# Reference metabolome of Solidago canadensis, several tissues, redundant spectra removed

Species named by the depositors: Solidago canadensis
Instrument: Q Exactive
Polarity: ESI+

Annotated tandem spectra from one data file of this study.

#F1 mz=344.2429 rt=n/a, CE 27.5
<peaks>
x=97.065 y=100 <C6H9O+>
x=69.071 y=30 <C5H9+>
x=79.055 y=26 <C6H7+>
x=67.055 y=24 <C5H7+>
x=115.076 y=24 <C6H11O2+>
x=95.050 y=20 <C6H7O+>
x=81.071 y=20 <C6H9+>
x=93.070 y=18 <C7H9+>
x=91.055 y=16 <C7H7+>
x=81.034 y=15 <C5H5O+>
</peaks>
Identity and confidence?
C18H34NO5+; most likely C18H30O5 as [M+NH4]+. No structure assigned. Confidence 0.98.

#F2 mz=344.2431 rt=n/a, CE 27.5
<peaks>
x=67.055 y=100 <C5H7+>
x=79.055 y=97 <C6H7+>
x=93.070 y=96 <C7H9+>
x=81.071 y=96 <C6H9+>
x=95.086 y=85 <C7H11+>
x=119.086 y=65 <C9H11+>
x=55.055 y=64 <C4H7+>
x=107.086 y=62 <C8H11+>
x=91.055 y=59 <C7H7+>
x=69.071 y=58 <C5H9+>
</peaks>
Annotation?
C18H34NO5+; most likely C18H30O5 as [M+NH4]+. No structure assigned. Confidence 0.95.

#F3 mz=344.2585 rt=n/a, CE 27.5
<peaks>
x=303.232 y=100 <C20H31O2+ (C2H3N lost)>
x=344.258 y=59 <C22H34NO2+ precursor>
x=257.227 y=46 <C19H29+ (C3H5NO2 lost)>
x=285.221 y=34 <C20H29O+ (C2H5NO lost)>
x=71.097 y=30
x=121.101 y=30 <C9H13+>
x=95.086 y=28 <C7H11+>
x=119.086 y=24 <C9H11+>
x=109.102 y=21 <C8H13+>
x=133.101 y=18 <C10H13+>
</peaks>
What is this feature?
Composition C22H34NO2+; not identified further. Confidence 0.97.
